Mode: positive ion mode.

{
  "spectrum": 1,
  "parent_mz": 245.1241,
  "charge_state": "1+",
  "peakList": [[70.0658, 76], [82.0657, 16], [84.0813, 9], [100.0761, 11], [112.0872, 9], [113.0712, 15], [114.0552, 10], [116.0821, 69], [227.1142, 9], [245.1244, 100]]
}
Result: The ion is C9H17N4O4+. Eluted at 98 s.
Structure candidates for C9H16N4O4 [M+H]+, most likely first: N=C(N)NCCC(O)C(C(=O)O)N1CCC1=O 0.11; not listed 0.89

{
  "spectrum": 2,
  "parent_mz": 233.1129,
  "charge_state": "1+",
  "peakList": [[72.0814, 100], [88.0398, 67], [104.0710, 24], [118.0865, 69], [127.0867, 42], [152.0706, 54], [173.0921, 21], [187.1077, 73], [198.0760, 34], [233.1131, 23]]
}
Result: Assigned ions: 187.1077 C8H15N2O3+, 118.0865 C5H12NO2+, 72.0814 C4H10N+. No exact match. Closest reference: aspartylleucine, CC(C)CC(NC(=O)C(N)CC(=O)O)C(=O)O ([M+H]+ 247.1288), shifted by -14.0157 (-CH2). Formula C9H16N2O5, [M+H]+. The scaffold is a hypothesis. Eluted at 113 s.

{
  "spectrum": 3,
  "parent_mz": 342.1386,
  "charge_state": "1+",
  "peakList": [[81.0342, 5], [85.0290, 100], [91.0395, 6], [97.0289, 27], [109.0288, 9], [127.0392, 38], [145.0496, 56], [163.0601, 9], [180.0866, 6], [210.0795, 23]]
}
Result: Fragments: 145.0496 C6H9O4+, 127.0392 C6H7O3+, 97.0289 C5H5O2+, 85.0290 C4H5O2+. C12H24NO10+; most likely C12H20O10 as [M+NH4]+. No structure assigned. Eluted at 96 s.
Structure candidates for C12H20O10 [M+NH4]+, most likely first: OCC1OC(OC2(CO)OC3COC2C3O)C(O)C(O)C1O 0.05; OCC1OC(OC2C3COC(O3)C(O)C2O)C(O)C(O)C1O 0.05; OCC1OC2OC3C(OC(CO)C(O)C3O)OC2C(O)C1O 0.04; not listed 0.86

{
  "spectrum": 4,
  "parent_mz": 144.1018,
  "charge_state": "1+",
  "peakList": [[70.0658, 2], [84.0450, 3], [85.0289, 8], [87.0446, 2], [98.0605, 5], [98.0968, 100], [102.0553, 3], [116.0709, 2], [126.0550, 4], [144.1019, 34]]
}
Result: Fragment formulas: 98.0968 C6H12N+, 98.0605 C5H8NO+, 85.0289 C4H5O2+. The ion is C7H14NO2+. Eluted at 109 s.

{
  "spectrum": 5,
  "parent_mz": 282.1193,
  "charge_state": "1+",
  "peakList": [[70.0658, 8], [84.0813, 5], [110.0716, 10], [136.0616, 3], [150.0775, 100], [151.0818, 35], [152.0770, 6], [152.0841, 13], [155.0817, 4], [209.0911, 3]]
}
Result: The ion is C11H16N5O4+. Likely class: Purine nucleosides. Eluted at 102 s.

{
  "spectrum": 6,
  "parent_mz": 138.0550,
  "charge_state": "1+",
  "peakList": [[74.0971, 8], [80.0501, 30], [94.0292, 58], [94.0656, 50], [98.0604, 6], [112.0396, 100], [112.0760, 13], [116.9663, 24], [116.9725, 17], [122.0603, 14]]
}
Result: The ion is C7H8NO2+. Eluted at 137 s.

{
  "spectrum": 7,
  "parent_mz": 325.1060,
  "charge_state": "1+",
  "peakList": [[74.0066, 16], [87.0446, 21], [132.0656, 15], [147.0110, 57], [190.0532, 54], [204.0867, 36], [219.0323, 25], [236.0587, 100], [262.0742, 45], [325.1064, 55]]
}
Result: C11H21N2O7S+; most likely C11H20N2O7S as [M+H]+. No structure assigned. Likely class: Carboxylic acids and derivatives. Eluted at 113 s.

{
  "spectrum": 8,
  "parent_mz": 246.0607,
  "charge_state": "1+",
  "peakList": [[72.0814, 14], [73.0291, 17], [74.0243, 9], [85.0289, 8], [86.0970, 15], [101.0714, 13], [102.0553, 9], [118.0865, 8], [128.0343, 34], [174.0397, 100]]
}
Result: Fragments: 174.0397 C6H8NO5+, 128.0343 C5H6NO3+, 102.0553 C4H8NO2+, 85.0289 C4H5O2+, 74.0243 C2H4NO2+, 73.0291 C3H5O2+. The ion is C9H12NO7+. Eluted at 110 s.

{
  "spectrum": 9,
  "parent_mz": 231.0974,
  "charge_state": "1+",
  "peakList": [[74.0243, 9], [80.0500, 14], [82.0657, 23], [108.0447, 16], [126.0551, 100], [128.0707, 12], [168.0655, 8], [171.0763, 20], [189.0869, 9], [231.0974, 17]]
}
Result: Assigned ions: 171.0763 C7H11N2O3+, 128.0707 C6H10NO2+, 126.0551 C6H8NO2+, 108.0447 C6H6NO+, 82.0657 C5H8N+, 80.0500 C5H6N+. C9H15N2O5+; most likely C9H14N2O5 as [M+H]+. No structure assigned. Likely class: Carboxylic acids and derivatives. Eluted at 129 s.

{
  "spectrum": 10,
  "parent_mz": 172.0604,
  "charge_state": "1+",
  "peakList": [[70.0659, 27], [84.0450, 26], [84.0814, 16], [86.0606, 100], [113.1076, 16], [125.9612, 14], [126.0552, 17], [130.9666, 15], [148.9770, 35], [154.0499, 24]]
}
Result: Fragments: 154.0499 C7H8NO3+, 86.0606 C4H8NO+, 84.0450 C4H6NO+, 70.0659 C4H8N+. The ion is C7H10NO4+. Eluted at 127 s.

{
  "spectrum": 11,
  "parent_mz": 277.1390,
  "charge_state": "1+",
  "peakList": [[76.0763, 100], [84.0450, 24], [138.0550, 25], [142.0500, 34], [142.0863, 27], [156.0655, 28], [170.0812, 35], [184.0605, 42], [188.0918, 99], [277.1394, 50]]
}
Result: Fragment formulas: 188.0918 C8H14NO4+, 76.0763 C3H10NO+. C11H21N2O6+; most likely C11H20N2O6 as [M+H]+. No structure assigned. Likely class: Carboxylic acids and derivatives. Eluted at 122 s.

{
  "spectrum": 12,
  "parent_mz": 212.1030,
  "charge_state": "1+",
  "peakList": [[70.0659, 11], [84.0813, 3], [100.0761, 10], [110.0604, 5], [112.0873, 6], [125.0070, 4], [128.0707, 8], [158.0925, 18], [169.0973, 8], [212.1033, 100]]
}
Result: Fragment formulas: 158.0925 C6H12N3O2+, 100.0761 C5H10NO+, 70.0659 C4H8N+. The ion is C9H14N3O3+. Eluted at 106 s.

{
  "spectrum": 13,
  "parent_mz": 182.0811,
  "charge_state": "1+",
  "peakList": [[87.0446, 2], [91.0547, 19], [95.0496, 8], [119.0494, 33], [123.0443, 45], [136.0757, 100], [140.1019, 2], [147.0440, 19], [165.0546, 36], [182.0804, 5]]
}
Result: The ion is C9H12NO3+. Likely class: Carboxylic acids and derivatives. Eluted at 94 s.

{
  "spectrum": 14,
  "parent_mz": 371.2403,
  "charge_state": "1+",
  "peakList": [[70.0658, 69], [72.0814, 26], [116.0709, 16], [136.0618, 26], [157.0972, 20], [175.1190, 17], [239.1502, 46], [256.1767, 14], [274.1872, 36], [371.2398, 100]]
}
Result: Assigned ions: 274.1872 C11H24N5O3+, 239.1502 C11H19N4O2+, 72.0814 C4H10N+, 70.0658 C4H8N+. C16H31N6O4+; most likely C16H30N6O4 as [M+H]+. No structure assigned. Eluted at 106 s.

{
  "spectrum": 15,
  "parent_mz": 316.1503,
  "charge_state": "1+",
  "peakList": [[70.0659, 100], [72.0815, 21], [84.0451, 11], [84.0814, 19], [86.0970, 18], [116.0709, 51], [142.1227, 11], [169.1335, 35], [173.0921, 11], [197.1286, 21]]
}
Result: C13H22N3O6+; most likely C13H21N3O6 as [M+H]+. No structure assigned. Eluted at 121 s.

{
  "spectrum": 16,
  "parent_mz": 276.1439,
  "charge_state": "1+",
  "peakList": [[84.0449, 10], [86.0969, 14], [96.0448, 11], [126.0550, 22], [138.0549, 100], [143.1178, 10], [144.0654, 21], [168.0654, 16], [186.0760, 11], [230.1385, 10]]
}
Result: The ion is C12H22NO6+. Eluted at 130 s.
Structure candidates, most likely first: CC(=O)NC1C(OC2CCC2)OC(CO)C(O)C1O as [M+H]+ 0.18; CC(C)CC(NC(C=O)C(O)C(O)C(O)CO)C(=O)O as [M+H-H2O]+ 0.09; not listed 0.73

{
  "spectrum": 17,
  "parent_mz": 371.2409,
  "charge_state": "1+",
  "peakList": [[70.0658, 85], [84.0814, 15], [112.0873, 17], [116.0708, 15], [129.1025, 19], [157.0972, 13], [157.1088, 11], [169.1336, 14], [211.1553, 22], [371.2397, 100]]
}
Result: C16H31N6O4+; most likely C16H30N6O4 as [M+H]+. No structure assigned. Likely class: Carboxylic acids and derivatives. Eluted at 130 s.
Structure candidates for C16H30N6O4 [M+H]+, most likely first: Arg-Val-Pro, CC(C)C(NC(=O)C(N)CCCN=C(N)N)C(=O)N1CCCC1C(=O)O 0.56; not listed 0.44

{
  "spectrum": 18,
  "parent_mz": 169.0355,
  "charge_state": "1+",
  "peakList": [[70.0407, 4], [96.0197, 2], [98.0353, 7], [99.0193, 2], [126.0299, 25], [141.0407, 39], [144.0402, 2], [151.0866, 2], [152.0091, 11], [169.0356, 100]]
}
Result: [M+H]+, C5H4N4O3, O=c1[nH]c(=O)c2[nH]c(=O)[nH]c2[nH]1, Uric acid [level 2]. Belongs to Imidazopyrimidines. Eluted at 114 s.

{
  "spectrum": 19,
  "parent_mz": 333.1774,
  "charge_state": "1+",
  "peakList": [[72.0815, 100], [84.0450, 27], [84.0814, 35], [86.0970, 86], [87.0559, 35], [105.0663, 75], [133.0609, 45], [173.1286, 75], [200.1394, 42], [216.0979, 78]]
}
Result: Fragments: 216.0979 C8H14N3O4+, 173.1286 C8H17N2O2+, 133.0609 C4H9N2O3+, 105.0663 C3H9N2O2+, 86.0970 C5H12N+, 72.0815 C4H10N+. C13H25N4O6+; most likely C13H24N4O6 as [M+H]+. No structure assigned. Eluted at 112 s.

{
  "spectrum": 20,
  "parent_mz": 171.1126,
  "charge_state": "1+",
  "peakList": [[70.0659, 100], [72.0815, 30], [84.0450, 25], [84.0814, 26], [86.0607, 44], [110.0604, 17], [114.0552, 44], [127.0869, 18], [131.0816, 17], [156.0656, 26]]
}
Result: The ion is C8H15N2O2+. Eluted at 101 s.

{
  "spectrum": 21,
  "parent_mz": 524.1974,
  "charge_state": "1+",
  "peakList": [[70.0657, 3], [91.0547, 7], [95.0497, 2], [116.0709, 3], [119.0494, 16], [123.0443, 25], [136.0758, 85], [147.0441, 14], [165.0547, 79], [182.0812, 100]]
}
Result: Formula only (level 4): ion C21H34NO14+; adduct uncertain. Eluted at 119 s.

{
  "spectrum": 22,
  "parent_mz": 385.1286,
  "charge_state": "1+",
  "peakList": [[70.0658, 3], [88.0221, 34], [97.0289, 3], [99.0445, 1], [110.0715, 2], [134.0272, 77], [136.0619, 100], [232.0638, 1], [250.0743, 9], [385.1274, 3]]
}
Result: S-adenosylhomocysteine, C14H20N6O5S, [M+H]+, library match (level 2). SMILES Nc1ncnc2c1ncn2C1OC(CSCCC(N)C(=O)O)C(O)C1O. Belongs to Nucleosides, nucleotides, and analogues > 5-deoxyribonucleosides. Eluted at 110 s.

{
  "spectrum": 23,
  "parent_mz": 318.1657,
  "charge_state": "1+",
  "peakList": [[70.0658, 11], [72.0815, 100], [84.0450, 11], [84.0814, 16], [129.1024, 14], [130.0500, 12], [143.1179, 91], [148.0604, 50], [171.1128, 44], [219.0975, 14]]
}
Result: Fragment formulas: 171.1128 C8H15N2O2+, 148.0604 C5H10NO4+, 143.1179 C7H15N2O+, 72.0815 C4H10N+. C13H24N3O6+; most likely C13H23N3O6 as [M+H]+. No structure assigned. Likely class: Polypeptides. Eluted at 105 s.

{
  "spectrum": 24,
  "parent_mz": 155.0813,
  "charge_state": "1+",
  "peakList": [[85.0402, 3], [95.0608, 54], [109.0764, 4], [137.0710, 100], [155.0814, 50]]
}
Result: Fragments: 137.0710 C7H9N2O+, 95.0608 C5H7N2+. C7H11N2O2+; most likely C7H10N2O2 as [M+H]+. No structure assigned. Eluted at 95 s.

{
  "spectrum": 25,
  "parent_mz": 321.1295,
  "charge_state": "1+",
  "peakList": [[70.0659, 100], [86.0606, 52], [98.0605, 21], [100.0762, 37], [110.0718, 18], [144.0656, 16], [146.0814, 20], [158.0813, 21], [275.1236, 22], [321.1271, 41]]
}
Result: Fragment formulas: 86.0606 C4H8NO+, 70.0659 C4H8N+. C12H21N2O8+; most likely C12H20N2O8 as [M+H]+. No structure assigned. Likely class: Carboxylic acids and derivatives. Eluted at 136 s.

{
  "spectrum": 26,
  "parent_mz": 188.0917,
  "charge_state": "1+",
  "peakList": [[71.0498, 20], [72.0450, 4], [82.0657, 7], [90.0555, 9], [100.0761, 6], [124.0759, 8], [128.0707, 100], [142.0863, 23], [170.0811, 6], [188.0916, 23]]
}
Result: C8H14NO4+; most likely C8H13NO4 as [M+H]+. No structure assigned. Eluted at 115 s.

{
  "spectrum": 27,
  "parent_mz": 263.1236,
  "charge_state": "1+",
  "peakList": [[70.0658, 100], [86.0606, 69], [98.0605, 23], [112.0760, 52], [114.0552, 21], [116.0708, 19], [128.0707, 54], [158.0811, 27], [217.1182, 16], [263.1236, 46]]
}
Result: C10H19N2O6+; most likely C10H18N2O6 as [M+H]+. No structure assigned. Likely class: Carboxylic acids and derivatives. Eluted at 111 s.

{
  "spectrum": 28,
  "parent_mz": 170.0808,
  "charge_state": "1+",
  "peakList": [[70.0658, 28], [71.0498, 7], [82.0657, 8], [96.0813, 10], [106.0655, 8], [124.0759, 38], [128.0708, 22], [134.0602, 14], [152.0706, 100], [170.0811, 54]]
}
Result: The ion is C8H12NO3+. Eluted at 96 s.

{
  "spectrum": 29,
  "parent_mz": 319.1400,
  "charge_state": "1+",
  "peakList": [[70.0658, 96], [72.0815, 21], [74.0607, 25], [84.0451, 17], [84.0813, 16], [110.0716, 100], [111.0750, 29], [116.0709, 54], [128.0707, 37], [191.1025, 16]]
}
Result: C15H19N4O4+; most likely C15H18N4O4 as [M+H]+. No structure assigned. Likely class: Carboxylic acids and derivatives. Eluted at 102 s.

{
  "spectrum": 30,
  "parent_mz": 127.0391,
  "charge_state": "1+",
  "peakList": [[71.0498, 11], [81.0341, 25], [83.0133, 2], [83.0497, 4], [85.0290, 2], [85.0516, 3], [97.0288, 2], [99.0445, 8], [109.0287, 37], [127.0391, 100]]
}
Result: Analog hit: a known compound | Cc1cc(O)c(C)o1 | [M+H]+ | delta +13.9793 | +O -H2. That gives C6H6O3 ([M+H]+). Likely change: CH2 oxidized to a carbonyl. The scaffold is a hypothesis. Eluted at 125 s.

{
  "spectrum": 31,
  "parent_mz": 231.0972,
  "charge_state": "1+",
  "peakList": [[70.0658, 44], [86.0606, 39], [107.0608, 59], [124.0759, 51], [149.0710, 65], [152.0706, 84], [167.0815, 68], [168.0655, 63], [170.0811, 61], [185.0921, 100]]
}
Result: C9H15N2O5+; most likely C9H14N2O5 as [M+H]+. No structure assigned. Likely class: Carboxylic acids and derivatives. Eluted at 98 s.

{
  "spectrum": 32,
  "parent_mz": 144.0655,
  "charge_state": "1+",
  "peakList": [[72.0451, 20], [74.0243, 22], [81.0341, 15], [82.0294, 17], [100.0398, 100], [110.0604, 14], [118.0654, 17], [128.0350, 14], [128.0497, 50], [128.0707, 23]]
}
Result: Assigned ions: 100.0398 C4H6NO2+, 74.0243 C2H4NO2+, 72.0451 C3H6NO+. The ion is C6H10NO3+. Eluted at 133 s.

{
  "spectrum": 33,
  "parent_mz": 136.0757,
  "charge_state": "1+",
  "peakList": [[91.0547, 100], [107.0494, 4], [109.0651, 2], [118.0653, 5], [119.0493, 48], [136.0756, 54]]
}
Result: The ion is C8H10NO+. Eluted at 117 s.

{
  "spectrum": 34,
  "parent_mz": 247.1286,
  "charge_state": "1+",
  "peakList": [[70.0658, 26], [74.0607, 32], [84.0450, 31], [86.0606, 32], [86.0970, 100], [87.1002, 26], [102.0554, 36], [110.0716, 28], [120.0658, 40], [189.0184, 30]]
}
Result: C10H19N2O5+; most likely C10H18N2O5 as [M+H]+. No structure assigned. Likely class: Carboxylic acids and derivatives. Eluted at 106 s.

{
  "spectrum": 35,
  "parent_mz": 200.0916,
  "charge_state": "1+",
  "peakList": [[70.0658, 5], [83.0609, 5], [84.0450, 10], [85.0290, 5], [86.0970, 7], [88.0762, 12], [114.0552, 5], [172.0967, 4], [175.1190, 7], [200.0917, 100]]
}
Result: The ion is C9H14NO4+. Eluted at 104 s.

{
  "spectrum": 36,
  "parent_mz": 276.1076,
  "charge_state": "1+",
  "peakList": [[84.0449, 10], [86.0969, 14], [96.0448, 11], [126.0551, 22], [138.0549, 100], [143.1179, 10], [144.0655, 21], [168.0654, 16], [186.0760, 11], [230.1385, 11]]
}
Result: The ion is C11H18NO7+. Likely class: Organooxygen compounds. Eluted at 129 s.

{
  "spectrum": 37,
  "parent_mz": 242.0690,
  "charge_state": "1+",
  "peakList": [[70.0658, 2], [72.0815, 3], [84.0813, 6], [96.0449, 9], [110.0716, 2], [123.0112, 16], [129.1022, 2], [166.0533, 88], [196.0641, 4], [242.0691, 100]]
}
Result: C7H16NO6S+; most likely C7H15NO6S as [M+H]+. No structure assigned. Likely class: Organic sulfonic acids and derivatives. Eluted at 126 s.

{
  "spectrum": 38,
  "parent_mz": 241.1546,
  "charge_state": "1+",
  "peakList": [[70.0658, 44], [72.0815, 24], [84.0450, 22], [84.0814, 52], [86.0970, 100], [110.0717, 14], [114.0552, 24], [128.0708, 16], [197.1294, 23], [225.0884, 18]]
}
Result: Fragments: 86.0970 C5H12N+, 84.0814 C5H10N+. The ion is C12H21N2O3+. Eluted at 111 s.

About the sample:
Organism: Streptomyces clavuligerus
Study design: Streptomyces clavuligerus wild type and strains overexpressing frr, rpsL or rpsL variants (K88E, L90K, R94G) were grown on solid media and extracted with methanol or ethyl acetate. Untargeted LC-MS/MS and molecular networking were used to find specialized metabolites, including ones from silent gene clusters.
Strain: ATCC 27064
Data set: Streptomyces clavuligerus Lab
